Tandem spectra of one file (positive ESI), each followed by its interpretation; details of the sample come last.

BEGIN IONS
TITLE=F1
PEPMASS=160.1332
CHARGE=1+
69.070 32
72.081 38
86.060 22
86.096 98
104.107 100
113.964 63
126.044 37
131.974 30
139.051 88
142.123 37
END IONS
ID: Composition C8H18NO2+; not identified further. Estimated probability 1.00. Retention 46 s.
Peaks:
- 69.070 C5H9+
- 72.081 C4H10N+
- 86.060 C4H8NO+
- 86.096 C5H12N+
- 104.107 C5H14NO+
- 142.123 C8H16NO+

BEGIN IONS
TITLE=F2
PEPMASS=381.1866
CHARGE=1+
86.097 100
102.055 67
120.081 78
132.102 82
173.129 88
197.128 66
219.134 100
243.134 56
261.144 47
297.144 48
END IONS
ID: Ion C15H29N2O9+, likely [M+H]+ of C15H28N2O9; structure open. Likely class: Carboxylic acids and derivatives. Estimated probability 0.97. Retention 47 s.
Peaks:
- 86.097 C5H12N+
- 102.055 C4H8NO2+
- 120.081 C8H10N+
- 132.102 C6H14NO2+
- 173.129 C8H17N2O2+
- 197.128 C10H17N2O2+
- 219.134 C9H19N2O4+
- 243.134 C11H19N2O4+
- 261.144 C11H21N2O5+
- 297.144 C14H21N2O5+

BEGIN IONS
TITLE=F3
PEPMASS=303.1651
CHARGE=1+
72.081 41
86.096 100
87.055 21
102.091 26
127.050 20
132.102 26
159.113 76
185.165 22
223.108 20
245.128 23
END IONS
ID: Ion C12H23N4O5+, likely [M+H]+ of C12H22N4O5; structure open. Estimated probability 0.98. Retention 48 s.
Peaks:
- 72.081 C4H10N+
- 86.096 C5H12N+
- 87.055 C3H7N2O+
- 102.091 C5H12NO+
- 127.050 C5H7N2O2+
- 132.102 C6H14NO2+
- 159.113 C7H15N2O2+
- 185.165 C10H21N2O+
- 223.108 C11H15N2O3+

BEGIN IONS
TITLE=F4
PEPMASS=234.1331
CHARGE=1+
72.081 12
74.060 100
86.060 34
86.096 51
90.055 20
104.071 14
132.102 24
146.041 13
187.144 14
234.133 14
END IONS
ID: Ion C10H20NO5+, likely [M+H]+ of C10H19NO5; structure open. Likely class: Carboxylic acids and derivatives. Estimated probability 0.94. Retention 49 s.
Peaks:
- 72.081 C4H10N+
- 74.060 C3H8NO+
- 86.060 C4H8NO+
- 86.096 C5H12N+
- 90.055 C3H8NO2+
- 104.071 C4H10NO2+
- 132.102 C6H14NO2+
- 234.133 C10H20NO5+ precursor

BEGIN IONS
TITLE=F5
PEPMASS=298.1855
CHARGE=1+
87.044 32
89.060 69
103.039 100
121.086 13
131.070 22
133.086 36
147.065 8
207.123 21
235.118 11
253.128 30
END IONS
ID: Ion C12H28NO7+, likely [M+NH4]+ of C12H24O7; structure open. Likely class: Carboxylic acids and derivatives. Estimated probability 0.95. Retention 49 s.
Peaks:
- 87.044 C4H7O2+
- 89.060 C4H9O2+
- 103.039 C4H7O3+
- 121.086 C5H13O3+
- 131.070 C6H11O3+
- 147.065 C6H11O4+
- 207.123 C9H19O5+
- 235.118 C10H19O6+
- 253.128 C10H21O7+
Ranked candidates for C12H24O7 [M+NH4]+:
- 48% CCOC(=O)COCCOCCOCCOCCO
- 52% none of these

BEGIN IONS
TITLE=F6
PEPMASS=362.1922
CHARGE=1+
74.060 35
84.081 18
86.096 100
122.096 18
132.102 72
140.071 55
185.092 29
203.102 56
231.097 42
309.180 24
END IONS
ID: Ion C15H28N3O7+, likely [M+H]+ of C15H27N3O7; structure open. Estimated probability 0.98. Retention 52 s.
Peaks:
- 74.060 C3H8NO+
- 84.081 C5H10N+
- 86.096 C5H12N+
- 122.096 C8H12N+
- 132.102 C6H14NO2+
- 140.071 C7H10NO2+
- 185.092 C8H13N2O3+
- 203.102 C8H15N2O4+
- 231.097 C9H15N2O5+

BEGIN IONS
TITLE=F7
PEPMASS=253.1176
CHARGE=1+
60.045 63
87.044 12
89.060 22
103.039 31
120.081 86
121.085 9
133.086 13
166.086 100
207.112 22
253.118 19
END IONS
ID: Level 3: C12H16N2O4 | [M+H]+ | Ser-phe or isomer | NC(CO)C(=O)NC(Cc1ccccc1)C(=O)O. Class: Organic acids and derivatives > Carboxylic acids and derivatives. Retention 56 s.
Peaks:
- 60.045 C2H6NO+
- 120.081 C8H10N+
- 166.086 C9H12NO2+
- 207.112 C11H15N2O2+
- 253.118 C12H17N2O4+ precursor

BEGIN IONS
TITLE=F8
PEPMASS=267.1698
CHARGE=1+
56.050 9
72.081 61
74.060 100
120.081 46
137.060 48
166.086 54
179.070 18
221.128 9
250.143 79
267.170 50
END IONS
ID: Composition C14H23N2O3+; not identified further. Likely class: Phenols. Estimated probability 0.99. Retention 57 s.
Peaks:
- 56.050 C3H6N+
- 72.081 C4H10N+
- 74.060 C3H8NO+
- 120.081 C8H10N+
- 137.060 C8H9O2+
- 166.086 C9H12NO2+
- 179.070 C10H11O3+
- 221.128 C12H17N2O2+
- 250.143 C14H20NO3+
- 267.170 C14H23N2O3+ precursor

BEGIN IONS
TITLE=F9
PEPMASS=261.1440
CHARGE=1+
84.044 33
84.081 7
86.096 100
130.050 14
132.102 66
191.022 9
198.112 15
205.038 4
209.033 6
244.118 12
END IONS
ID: C11H20N2O5, seen as [M+H]+. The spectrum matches gamma-Glutamylleucine, CC(C)CC(NC(=O)CCC(N)C(=O)O)C(=O)O (MSI level 2). Regioisomers cannot be ruled out by MS2. Class: Carboxylic acids and derivatives. Retention 60 s.
Peaks:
- 84.044 C4H6NO+
- 86.096 C5H12N+
- 130.050 C5H8NO3+
- 132.102 C6H14NO2+
- 198.112 C10H16NO3+
- 244.118 C11H18NO5+

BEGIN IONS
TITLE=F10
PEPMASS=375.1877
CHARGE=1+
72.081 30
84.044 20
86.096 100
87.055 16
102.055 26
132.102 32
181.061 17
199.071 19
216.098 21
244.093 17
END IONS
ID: Ion C15H27N4O7+, likely [M+H]+ of C15H26N4O7; structure open. Estimated probability 0.98. Retention 61 s.
Peaks:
- 72.081 C4H10N+
- 84.044 C4H6NO+
- 86.096 C5H12N+
- 87.055 C3H7N2O+
- 102.055 C4H8NO2+
- 132.102 C6H14NO2+
- 181.061 C8H9N2O3+
- 199.071 C8H11N2O4+
- 216.098 C8H14N3O4+
- 244.093 C9H14N3O5+
Ranked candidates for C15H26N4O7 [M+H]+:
- 9% Asn-Glu-Ile, CCC(C)C(NC(=O)C(CCC(=O)O)NC(=O)C(N)CC(N)=O)C(=O)O
- 6% Asn-Glu-Leu, CC(C)CC(NC(=O)C(CCC(=O)O)NC(=O)C(N)CC(N)=O)C(=O)O
- 85% none of these

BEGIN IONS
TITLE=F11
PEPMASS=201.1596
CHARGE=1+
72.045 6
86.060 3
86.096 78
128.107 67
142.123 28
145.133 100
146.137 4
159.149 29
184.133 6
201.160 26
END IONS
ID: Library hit: CCC(=O)NCCCCCNC(C)=O; C10H20N2O2; [M+H]+. Retention 62 s.
Peaks:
- 72.045 C3H6NO+
- 86.060 C4H8NO+
- 86.096 C5H12N+
- 128.107 C7H14NO+
- 142.123 C8H16NO+ (piece *CCCCCNC(=O)CC)
- 145.133 C7H17N2O+ (piece *NCCCCCNC(C)=O)
- 159.149 C8H19N2O+
- 184.133 C10H18NO2+
- 201.160 C10H21N2O2+ precursor

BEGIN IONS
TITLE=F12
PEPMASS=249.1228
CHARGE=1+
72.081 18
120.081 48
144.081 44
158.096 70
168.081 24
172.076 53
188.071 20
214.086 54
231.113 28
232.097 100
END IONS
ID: Composition C13H17N2O3+; not identified further. Estimated probability 0.94. Retention 67 s.
Peaks:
- 72.081 C4H10N+
- 120.081 C8H10N+
- 144.081 C10H10N+
- 158.096 C11H12N+
- 168.081 C12H10N+
- 172.076 C11H10NO+
- 188.071 C11H10NO2+
- 214.086 C13H12NO2+
- 231.113 C13H15N2O2+
- 232.097 C13H14NO3+
Ranked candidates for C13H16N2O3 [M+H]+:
- 20% 2-amino-3-[2-(2-hydroxyethyl)-1H-indol-3-yl]propanoic acid, NC(Cc1c(CCO)[nH]c2ccccc12)C(=O)O
- 80% none of these

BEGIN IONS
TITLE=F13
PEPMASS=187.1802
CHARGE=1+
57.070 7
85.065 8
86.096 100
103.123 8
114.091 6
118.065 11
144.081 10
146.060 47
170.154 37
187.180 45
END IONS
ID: Ion C10H23N2O+, likely [M+H]+ of C10H22N2O; structure open. Likely class: Carboximidic acids and derivatives. Estimated probability 0.99. Retention 67 s.
Peaks:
- 57.070 C4H9+
- 85.065 C5H9O+
- 86.096 C5H12N+
- 103.123 C5H15N2+
- 114.091 C6H12NO+
- 170.154 C10H20NO+
- 187.180 C10H23N2O+ precursor
Ranked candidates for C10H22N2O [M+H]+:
- 8% C5:0 Cadaverine, CCCCC(=O)NCCCCCN (in silico)
- 4% N-(5-aminopentyl)-3-methylbutanamide, CC(C)CC(=O)NCCCCCN (in silico)
- 88% none of these

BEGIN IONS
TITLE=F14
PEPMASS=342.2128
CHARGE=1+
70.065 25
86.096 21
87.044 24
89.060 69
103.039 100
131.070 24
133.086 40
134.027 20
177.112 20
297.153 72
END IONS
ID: Composition C14H32NO8+; not identified further. Estimated probability 0.98. Retention 70 s.
Peaks:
- 87.044 C4H7O2+
- 89.060 C4H9O2+
- 103.039 C4H7O3+
- 131.070 C6H11O3+
- 177.112 C8H17O4+
- 297.153 C12H25O8+

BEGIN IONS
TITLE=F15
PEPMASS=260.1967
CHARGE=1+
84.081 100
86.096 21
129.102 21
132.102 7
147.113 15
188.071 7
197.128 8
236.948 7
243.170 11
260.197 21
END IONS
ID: Level 3: C12H25N3O3 | [M+H]+ | H-Lys-Leu-OH or isomer | CC(C)CC(NC(=O)C(N)CCCCN)C(=O)O The isomer Lysyl-Isoleucine (CCC(C)C(NC(=O)C(N)CCCCN)C(=O)O) fits about as well. Class: Carboxylic acids and derivatives. Retention 73 s.
Peaks:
- 84.081 C5H10N+
- 86.096 C5H12N+
- 129.102 C6H13N2O+
- 132.102 C6H14NO2+
- 147.113 C6H15N2O2+
- 243.170 C12H23N2O3+
- 260.197 C12H26N3O3+ precursor

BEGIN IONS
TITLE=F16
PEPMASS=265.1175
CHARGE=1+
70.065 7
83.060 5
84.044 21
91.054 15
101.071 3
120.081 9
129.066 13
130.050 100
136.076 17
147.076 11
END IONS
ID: C13H16N2O4, seen as [M+H]+. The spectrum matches Phenylacetylglutamine, NC(=O)CCC(NC(=O)Cc1ccccc1)C(=O)O (MSI level 2). (Organic acids and derivatives / Carboxylic acids and derivatives). Retention 73 s.
Peaks:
- 83.060 C4H7N2+
- 84.044 C4H6NO+
- 91.054 C7H7+ benzyl/tropylium
- 101.071 C4H9N2O+
- 129.066 C5H9N2O2+
- 130.050 C5H8NO3+ (piece *C(CCC(N)=O)C(=O)O)
- 136.076 C8H10NO+ (piece *NC(=O)Cc1ccccc1)
- 147.076 C5H11N2O3+ (piece *NC(CCC(N)=O)C(=O)O)

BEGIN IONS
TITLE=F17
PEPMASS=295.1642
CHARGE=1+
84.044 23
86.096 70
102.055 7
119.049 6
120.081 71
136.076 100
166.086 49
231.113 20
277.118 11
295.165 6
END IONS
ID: Formula C15H22N2O4, ion [M+H]+. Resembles H-Tyr-Leu-OH (CC(C)CC(NC(=O)C(N)Cc1ccc(O)cc1)C(=O)O) but not peak for peak; possibly an isomer. Retention 74 s.
Peaks:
- 84.044 C4H6NO+
- 86.096 C5H12N+
- 119.049 C8H7O+
- 120.081 C8H10N+
- 136.076 C8H10NO+
- 166.086 C9H12NO2+
- 295.165 C15H23N2O4+ precursor

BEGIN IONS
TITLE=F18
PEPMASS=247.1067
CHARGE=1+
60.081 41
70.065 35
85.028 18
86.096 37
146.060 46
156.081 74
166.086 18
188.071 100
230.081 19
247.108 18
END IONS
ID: Ion C13H15N2O3+, likely [M+H]+ of C13H14N2O3; structure open. Estimated probability 0.75. Retention 79 s.
Peaks:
- 60.081 C3H10N+
- 70.065 C4H8N+
- 85.028 C4H5O2+
- 146.060 C9H8NO+
- 156.081 C11H10N+
- 166.086 C9H12NO2+
- 188.071 C11H10NO2+
- 230.081 C13H12NO3+
- 247.108 C13H15N2O3+ precursor

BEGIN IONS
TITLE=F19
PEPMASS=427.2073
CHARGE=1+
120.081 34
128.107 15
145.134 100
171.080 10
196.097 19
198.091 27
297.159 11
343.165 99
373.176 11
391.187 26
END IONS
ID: Ion C20H31N2O8+, likely [M+H]+ of C20H30N2O8; structure open. Likely class: Carboxylic acids and derivatives. Estimated probability 0.96. Retention 85 s.
Peaks:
- 120.081 C8H10N+
- 128.107 C7H14NO+
- 145.134 C7H17N2O+
- 171.080 C12H11O+
- 196.097 C10H14NO3+
- 198.091 C13H12NO+
- 297.159 C18H21N2O2+
- 343.165 C19H23N2O4+
- 373.176 C20H25N2O5+
- 391.187 C20H27N2O6+
Ranked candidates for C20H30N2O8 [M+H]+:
- 13% CC(C)C(NC(=O)C(Cc1ccccc1)NCC(=O)C(O)C(O)C(O)CO)C(=O)O (in silico)
- 87% none of these

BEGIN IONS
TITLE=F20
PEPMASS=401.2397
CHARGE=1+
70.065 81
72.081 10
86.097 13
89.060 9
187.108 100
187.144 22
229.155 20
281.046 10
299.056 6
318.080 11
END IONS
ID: Ion C18H33N4O6+, likely [M+H]+ of C18H32N4O6; structure open. Estimated probability 0.96. Retention 91 s.
Peaks:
- 70.065 C4H8N+
- 72.081 C4H10N+
- 86.097 C5H12N+
- 89.060 C4H9O2+
- 187.108 C8H15N2O3+
- 187.144 C9H19N2O2+
- 229.155 C11H21N2O3+

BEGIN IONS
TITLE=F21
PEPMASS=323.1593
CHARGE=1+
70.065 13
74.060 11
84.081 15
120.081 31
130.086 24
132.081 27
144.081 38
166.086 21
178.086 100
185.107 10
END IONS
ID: Ion C16H23N2O5+, likely [M+H]+ of C16H22N2O5; structure open. Likely class: Carboxylic acids and derivatives. Estimated probability 0.91. Retention 92 s.
Peaks:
- 70.065 C4H8N+
- 74.060 C3H8NO+
- 84.081 C5H10N+
- 120.081 C8H10N+
- 130.086 C6H12NO2+
- 132.081 C9H10N+
- 144.081 C10H10N+
- 166.086 C9H12NO2+
- 178.086 C10H12NO2+
- 185.107 C12H13N2+

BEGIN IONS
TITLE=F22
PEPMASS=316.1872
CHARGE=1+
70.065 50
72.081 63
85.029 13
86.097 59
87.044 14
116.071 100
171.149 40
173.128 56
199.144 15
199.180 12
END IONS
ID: Ion C14H26N3O5+, likely [M+H]+ of C14H25N3O5; structure open. Estimated probability 0.97. Retention 100 s.
Peaks:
- 70.065 C4H8N+
- 72.081 C4H10N+
- 85.029 C4H5O2+
- 86.097 C5H12N+
- 87.044 C4H7O2+
- 116.071 C5H10NO2+
- 171.149 C9H19N2O+
- 173.128 C8H17N2O2+
- 199.144 C10H19N2O2+
- 199.180 C11H23N2O+

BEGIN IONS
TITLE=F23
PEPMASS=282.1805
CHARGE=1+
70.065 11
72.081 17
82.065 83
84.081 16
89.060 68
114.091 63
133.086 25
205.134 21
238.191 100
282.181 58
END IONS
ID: Ion formula probably C14H24N3O3+. This ion alone may not settle the call. Estimated probability 0.58. Retention 104 s.
Peaks:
- 70.065 C4H8N+
- 72.081 C4H10N+
- 82.065 C5H8N+
- 84.081 C5H10N+
- 114.091 C6H12NO+
- 205.134 C12H17N2O+
- 238.191 C13H24N3O+
- 282.181 C14H24N3O3+ precursor

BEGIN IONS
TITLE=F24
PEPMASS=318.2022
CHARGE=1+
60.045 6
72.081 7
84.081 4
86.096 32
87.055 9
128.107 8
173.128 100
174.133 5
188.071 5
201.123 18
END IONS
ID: Ion C14H28N3O5+, likely [M+H]+ of C14H27N3O5; structure open. Estimated probability 0.96. Retention 106 s.
Peaks:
- 60.045 C2H6NO+
- 72.081 C4H10N+
- 86.096 C5H12N+
- 87.055 C3H7N2O+
- 128.107 C7H14NO+
- 173.128 C8H17N2O2+
- 201.123 C9H17N2O3+
Ranked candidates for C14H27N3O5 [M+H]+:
- 19% Ser-Leu-Val, CC(C)CC(NC(=O)C(N)CO)C(=O)NC(C(=O)O)C(C)C
- 11% Ser-Ile-Val, CCC(C)C(NC(=O)C(N)CO)C(=O)NC(C(=O)O)C(C)C
- 70% none of these

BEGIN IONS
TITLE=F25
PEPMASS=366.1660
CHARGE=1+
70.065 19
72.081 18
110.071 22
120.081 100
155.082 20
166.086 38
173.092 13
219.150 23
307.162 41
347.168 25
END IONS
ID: Ion C17H24N3O6+, likely [M+H]+ of C17H23N3O6; structure open. Estimated probability 0.99. Retention 109 s.
Peaks:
- 70.065 C4H8N+
- 72.081 C4H10N+
- 110.071 C5H8N3+
- 120.081 C8H10N+
- 155.082 C7H11N2O2+
- 166.086 C9H12NO2+
- 173.092 C7H13N2O3+
- 219.150 C13H19N2O+
Ranked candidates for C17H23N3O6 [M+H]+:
- 43% Glu-Ala-Phe, CC(NC(=O)C(N)CCC(=O)O)C(=O)NC(Cc1ccccc1)C(=O)O
- 11% Ala-Glu-Phe, CC(N)C(=O)NC(CCC(=O)O)C(=O)NC(Cc1ccccc1)C(=O)O
- 46% none of these

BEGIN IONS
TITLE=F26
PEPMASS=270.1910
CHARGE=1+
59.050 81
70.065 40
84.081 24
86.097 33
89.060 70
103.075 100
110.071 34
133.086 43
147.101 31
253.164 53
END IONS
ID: Composition C11H28NO6+; not identified further. Likely class: Organooxygen compounds. Estimated probability 1.00. Retention 110 s.
Peaks:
- 59.050 C3H7O+
- 89.060 C4H9O2+
- 103.075 C5H11O2+
- 147.101 C7H15O3+
- 253.164 C11H25O6+

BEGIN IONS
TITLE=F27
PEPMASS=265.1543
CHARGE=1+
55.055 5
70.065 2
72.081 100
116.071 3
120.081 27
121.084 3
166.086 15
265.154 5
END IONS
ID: Valylphenylalanine, C14H20N2O3, [M+H]+, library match (level 2). SMILES CC(C)C(N)C(=O)NC(Cc1ccccc1)C(=O)O. Retention 110 s.
Peaks:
- 55.055 C4H7+
- 70.065 C4H8N+
- 72.081 C4H10N+ valine immonium
- 116.071 C5H10NO2+
- 120.081 C8H10N+ phenylalanine immonium
- 166.086 C9H12NO2+ (piece *NC(Cc1ccccc1)C(=O)O)
- 265.154 C14H21N2O3+ precursor

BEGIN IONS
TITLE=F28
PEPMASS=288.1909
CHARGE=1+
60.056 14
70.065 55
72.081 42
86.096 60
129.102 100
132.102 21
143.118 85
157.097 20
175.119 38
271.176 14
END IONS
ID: Ion C13H26N3O4+, likely [M+H]+ of C13H25N3O4; structure open. Estimated probability 0.96. Retention 111 s.
Peaks:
- 70.065 C4H8N+
- 72.081 C4H10N+
- 86.096 C5H12N+
- 129.102 C6H13N2O+
- 132.102 C6H14NO2+
- 143.118 C7H15N2O+
- 157.097 C7H13N2O2+
Ranked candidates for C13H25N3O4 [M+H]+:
- 7% Gly-Ile-Val, CCC(C)C(NC(=O)CN)C(=O)NC(C(=O)O)C(C)C
- 6% Gly-Val-Ile, CCC(C)C(NC(=O)C(NC(=O)CN)C(C)C)C(=O)O
- 87% none of these

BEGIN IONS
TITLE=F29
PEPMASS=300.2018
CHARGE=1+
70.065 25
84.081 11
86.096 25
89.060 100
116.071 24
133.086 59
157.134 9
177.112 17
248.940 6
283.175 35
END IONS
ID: Composition C12H30NO7+; not identified further. Estimated probability 1.00. Retention 114 s.
Peaks:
- 89.060 C4H9O2+
- 283.175 C12H27O7+

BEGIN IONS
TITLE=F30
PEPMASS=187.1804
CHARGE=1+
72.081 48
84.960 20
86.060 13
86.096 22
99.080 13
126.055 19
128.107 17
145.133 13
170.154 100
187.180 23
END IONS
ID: [M+H]+ of putrescine-C6:0 (C10H22N2O); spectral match. CCCCCC(=O)NCCCCN. Retention 115 s.
Peaks:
- 72.081 C4H10N+ (piece *CCCCN)
- 86.060 C4H8NO+
- 86.096 C5H12N+
- 99.080 C6H11O+ (piece *C(=O)CCCCC)
- 128.107 C7H14NO+ (piece *CNC(=O)CCCCC)
- 145.133 C7H17N2O+
- 170.154 C10H20NO+
- 187.180 C10H23N2O+ precursor

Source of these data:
Sample origin: Homo sapiens
MS platform: Q Exactive
Study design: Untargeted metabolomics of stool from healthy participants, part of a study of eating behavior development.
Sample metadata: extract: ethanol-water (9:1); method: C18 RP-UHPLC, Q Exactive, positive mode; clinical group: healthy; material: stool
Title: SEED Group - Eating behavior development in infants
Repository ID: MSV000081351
